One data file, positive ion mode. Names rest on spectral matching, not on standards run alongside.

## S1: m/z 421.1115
56.9617	1
60.9202	1
90.9775	1
185.0433	1	C6H10NaO5+
227.0530	4	C8H12NaO6+
271.0429	4	C9H12NaO8+
284.7143	1
309.8577	1
310.8743	1
335.1086	1
336.0816	12	C14H17NaO8+•
377.1200	11
392.2046	1
399.2232	1
421.1112	100	precursor
Result: Ion C18H22NaO10+, likely [M+Na]+ of C18H22O10; structure open. Estimated probability 0.96. Eluted at 776 s.

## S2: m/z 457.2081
107.0860	6	C8H11+
127.0393	3
133.1015	88	C10H13+
137.0964	46	C9H13O+
149.1327	9	C11H17+
163.1479	3
173.1332	8	C13H17+
191.1434	100	C13H19O+
209.1539	13	C13H21O2+
439.1957	4
Result: Ion C22H33O10+, likely [M+H]+ of C22H32O10; structure open. Estimated probability 0.97. Eluted at 783 s.
Ranked candidates for C22H32O10 [M+H]+: 0.19 CC1=CC(=O)CC(C)(C)C1C=CC(C)OC1OC(COC(=O)CC(=O)O)C(O)C(O)C1O (in silico); 0.81 not listed

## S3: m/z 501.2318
363.0442	2
363.0902	60	C12H20NaO11+
365.1060	25	C12H22NaO11+
501.2316	100	precursor
Result: The ion is C22H38NaO11+. Estimated probability 0.91. Eluted at 785 s.

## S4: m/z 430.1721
69.0342	10	C4H5O+
71.0499	2
81.0342	9	C5H5O+
85.0290	15	C4H5O2+
85.0654	13	C5H9O+
87.0084	6	C3H3O3+
97.0290	26	C5H5O2+
99.0446	13	C5H7O2+
105.0189	16	C3H5O4+
124.0523	2
127.0393	77	C6H7O3+
133.0649	6	C9H9O+
137.0602	11	C8H9O2+
145.0497	44	C6H9O4+
165.0913	100	C10H13O2+
231.0503	44	C9H11O7+
249.0609	20	C9H13O8+
266.0871	6	C9H16NO8+
Result: Ion C19H28NO10+, likely [M+NH4]+ of C19H24O10; structure open. Estimated probability 0.99. Eluted at 815 s.
Ranked candidates for C19H24O10 [M+NH4]+: 0.47 C=CCc1ccc(OC2OC(COC(=O)CC(=O)O)C(O)C(O)C2O)c(OC)c1; 0.53 not listed

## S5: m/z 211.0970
55.0187	9	C3H3O+
59.0499	4
80.9486	5
91.0547	4
105.0341	8	C7H5O+
111.0447	7	C6H7O2+
113.9639	3
119.0495	21	C8H7O+ (C3H8O3 lost)
123.0806	8	C8H11O+ (C3H4O3 lost)
125.0600	32	C7H9O2+ (C4H6O2 lost)
128.9511	6
133.0651	8	C9H9O+ (C2H6O3 lost)
137.0599	5	C8H9O2+ (C3H6O2 lost)
140.1264	4
146.9613	5
147.0440	4	C9H7O2+ (C2H8O2 lost)
149.0600	23	C9H9O2+ (C2H6O2 lost)
149.9560	5
151.0757	28	C9H11O2+ (C2H4O2 lost)
155.0338	6	C7H7O4+ (C4H8 lost)
158.9611	4
161.0600	24	C10H9O2+ (CH6O2 lost)
179.0705	100	C10H11O3+ (CH4O lost)
197.0812	16	C10H13O4+ (CH2 lost)
211.0966	19	precursor
Result: Ion C11H15O4+, likely [M+H]+ of C11H14O4; structure open. Estimated probability 0.91. Eluted at 818 s.
Ranked candidates for C11H14O4 [M+H]+: 0.27 Dimethyl carbate, COC(=O)C1C2C=CC(C2)C1C(=O)OC; 0.09 COC(=O)C1=COC(OC)C2CC=CC12; 0.04 COC(=O)C=CC1CC1C=CC(=O)OC; 0.60 not listed

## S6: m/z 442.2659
57.0344	6	C3H5O+
61.0293	7	C2H5O2+
69.0342	17	C4H5O+
73.0292	53	C3H5O2+
85.0291	93	C4H5O2+
91.0393	7	C3H7O3+
97.0290	56	C5H5O2+
99.0448	5	C5H7O2+
103.0396	4	C4H7O3+
109.0290	7	C6H5O2+
115.0393	40	C5H7O3+
127.0393	52	C6H7O3+
133.0498	51	C5H9O4+
145.0497	100	C6H9O4+
150.0762	4	C5H12NO4+
163.0603	34	C6H11O5+
217.0703	3	C9H13O6+
223.0614	9	C11H11O5+
227.1642	2	C13H23O3+
241.0708	13	C11H13O6+
259.0809	23
277.0923	5
293.1966	18	C14H29O6+
295.1027	17
442.2658	6	precursor
Result: Neutral formula C19H36O10 ([M+NH4]+); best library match 2-octoxy-6-[[(2S,3R,4S,5R)-3,4,5-trihydroxyoxan-2-yl]oxymethyl]oxane-3,4,5-triol, SMILES CCCCCCCCOC1OC(COC2OCC(O)C(O)C2O)C(O)C(O)C1O. Stereochemistry is not determined. Eluted at 824 s.

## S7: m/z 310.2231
59.0499	12	C3H7O+
101.0603	100	C5H9O2+
117.0913	4
293.1964	13	C14H29O6+ (NH3 lost)
Result: Ion C14H32NO6+, likely [M+NH4]+ of C14H28O6; structure open. Estimated probability 0.99. Eluted at 829 s.

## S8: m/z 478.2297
69.0343	6	C4H5O+
79.0548	4
85.0291	34	C4H5O2+
87.0083	6	C3H3O3+
97.0288	10	C5H5O2+
99.0447	5	C5H7O2+
105.0188	40	C3H5O4+
109.0290	13	C6H5O2+
125.0603	8	C7H9O2+
127.0394	36	C6H7O3+
133.1015	5	C10H13+
135.1171	58	C10H15+
139.0753	6	C8H11O2+
145.0496	18	C6H9O4+
149.1327	4
159.0285	6	C6H7O5+
177.1277	12	C12H17O+
195.1383	100	C12H19O2+
213.0393	4	C9H9O6+
231.0501	19	C9H11O7+
249.0615	7	C9H13O8+
425.1809	4	C21H29O9+ (2 H2O + NH3 lost)
443.1913	4
478.2289	6	precursor
Result: Ion C21H36NO11+, likely [M+NH4]+ of C21H32O11; structure open. Estimated probability 0.99. Eluted at 833 s.
Ranked candidates for C21H32O11 [M+NH4]+: 0.12 CCC=CCC1C(CC(=O)O)CCC1OC1OC(COC(=O)CC(=O)O)C(O)C(O)C1O (in silico); 0.88 not listed

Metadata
Organism or sample type: Piper betle
MS platform: Q Exactive
Study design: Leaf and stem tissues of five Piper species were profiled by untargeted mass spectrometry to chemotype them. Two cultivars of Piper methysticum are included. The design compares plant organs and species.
Material: stem
Project: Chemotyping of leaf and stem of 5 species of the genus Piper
Keywords: piper
MassIVE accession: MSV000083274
